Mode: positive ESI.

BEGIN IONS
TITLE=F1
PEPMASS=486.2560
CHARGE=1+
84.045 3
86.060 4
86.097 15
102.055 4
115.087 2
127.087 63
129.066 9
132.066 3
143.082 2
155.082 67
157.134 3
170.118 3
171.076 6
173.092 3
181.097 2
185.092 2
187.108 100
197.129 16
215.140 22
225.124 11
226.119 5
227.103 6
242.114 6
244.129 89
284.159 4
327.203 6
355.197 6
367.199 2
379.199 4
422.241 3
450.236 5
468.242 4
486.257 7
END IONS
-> C21H36N5O8+; most likely C21H35N5O8 as [M+H]+. No structure assigned. Confidence 0.90. Retention time: 1.5 min.
Peak formulas, by exact mass: m/z 86.060 C4H8NO+ | m/z 86.097 C5H12N+ | m/z 127.087 C6H11N2O+ | m/z 129.066 C5H9N2O2+ | m/z 171.076 C7H11N2O3+ | m/z 187.108 C8H15N2O3+ | m/z 197.129 C10H17N2O2+ | m/z 215.140 C10H19N2O3+ | m/z 225.124 C11H17N2O3+ | m/z 226.119 C10H16N3O3+ | m/z 227.103 C10H15N2O4+ | m/z 242.114 C10H16N3O4+ | m/z 244.129 C10H18N3O4+ | m/z 327.203 C15H27N4O4+ | m/z 355.197 C16H27N4O5+ | m/z 450.236 C21H32N5O6+ | m/z 486.257 C21H36N5O8+ (precursor)

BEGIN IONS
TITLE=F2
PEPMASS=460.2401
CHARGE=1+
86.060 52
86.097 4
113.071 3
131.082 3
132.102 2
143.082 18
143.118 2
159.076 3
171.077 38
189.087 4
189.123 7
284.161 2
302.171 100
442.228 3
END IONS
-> C19H34N5O8+; most likely C19H33N5O8 as [M+H]+. No structure assigned. Likely class: Carboxylic acids and derivatives. Confidence 0.99. Retention time: 1.6 min.
Peak formulas, by exact mass: m/z 86.060 C4H8NO+ | m/z 86.097 C5H12N+ | m/z 143.082 C6H11N2O2+ | m/z 171.077 C7H11N2O3+ | m/z 189.123 C8H17N2O3+ | m/z 302.171 C13H24N3O5+

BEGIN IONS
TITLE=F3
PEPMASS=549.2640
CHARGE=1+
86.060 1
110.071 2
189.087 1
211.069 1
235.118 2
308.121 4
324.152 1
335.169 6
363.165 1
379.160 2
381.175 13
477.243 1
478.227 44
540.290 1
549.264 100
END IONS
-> C23H38N6NaO8+; most likely C23H38N6O8 as [M+Na]+. No structure assigned. Another ion of the same compound would help confirm this. Confidence 0.90. Retention time: 1.7 min.
Peak formulas, by exact mass: m/z 110.071 C5H8N3+ | m/z 381.175 C15H26N4NaO6+ | m/z 478.227 C20H33N5NaO7+ | m/z 549.264 C23H38N6NaO8+ (precursor)

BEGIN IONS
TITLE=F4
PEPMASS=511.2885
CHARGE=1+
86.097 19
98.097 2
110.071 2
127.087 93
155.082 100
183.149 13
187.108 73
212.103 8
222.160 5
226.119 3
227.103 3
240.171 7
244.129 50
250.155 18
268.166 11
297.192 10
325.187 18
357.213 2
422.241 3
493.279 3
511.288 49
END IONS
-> C23H39N6O7+; most likely C23H38N6O7 as [M+H]+. No structure assigned. Likely class: Polypeptides. Confidence 0.95. Retention time: 1.8 min.
Peak formulas, by exact mass: m/z 86.097 C5H12N+ | m/z 127.087 C6H11N2O+ | m/z 183.149 C10H19N2O+ | m/z 187.108 C8H15N2O3+ | m/z 212.103 C9H14N3O3+ | m/z 222.160 C12H20N3O+ | m/z 240.171 C12H22N3O2+ | m/z 244.129 C10H18N3O4+ | m/z 250.155 C13H20N3O2+ | m/z 268.166 C13H22N3O3+ | m/z 325.187 C15H25N4O4+ | m/z 511.288 C23H39N6O7+ (precursor)

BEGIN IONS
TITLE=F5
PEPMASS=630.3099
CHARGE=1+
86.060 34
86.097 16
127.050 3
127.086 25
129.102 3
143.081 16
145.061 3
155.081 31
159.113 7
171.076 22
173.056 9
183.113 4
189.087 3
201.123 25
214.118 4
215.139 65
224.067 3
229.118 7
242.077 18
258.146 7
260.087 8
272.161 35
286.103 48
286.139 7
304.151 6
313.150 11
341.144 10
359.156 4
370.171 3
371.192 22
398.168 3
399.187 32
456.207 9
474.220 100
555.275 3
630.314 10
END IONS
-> C26H44N7O11+; most likely C26H43N7O11 as [M+H]+. No structure assigned. Likely class: Carboxylic acids and derivatives. Confidence 0.93. Retention time: 1.8 min.
Peak formulas, by exact mass: m/z 86.060 C4H8NO+ | m/z 86.097 C5H12N+ | m/z 127.086 C6H11N2O+ | m/z 143.081 C6H11N2O2+ | m/z 159.113 C7H15N2O2+ | m/z 171.076 C7H11N2O3+ | m/z 173.056 C6H9N2O4+ | m/z 201.123 C9H17N2O3+ | m/z 215.139 C10H19N2O3+ | m/z 229.118 C10H17N2O4+ | m/z 242.077 C9H12N3O5+ | m/z 260.087 C9H14N3O6+ | m/z 272.161 C12H22N3O4+ | m/z 286.103 C11H16N3O6+ | m/z 304.151 C12H22N3O6+ | m/z 313.150 C12H25O9+ | m/z 341.144 C13H25O10+ | m/z 474.220 C19H32N5O9+ | m/z 630.314 C26H44N7O11+ (precursor)

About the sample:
Organism or sample type: Pseudomonas sp. 1606
MS platform: Q Exactive
Preparation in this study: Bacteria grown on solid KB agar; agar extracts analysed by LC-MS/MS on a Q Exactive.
This injection: time: 24 h
Project: Pseud Bac interaction
Repository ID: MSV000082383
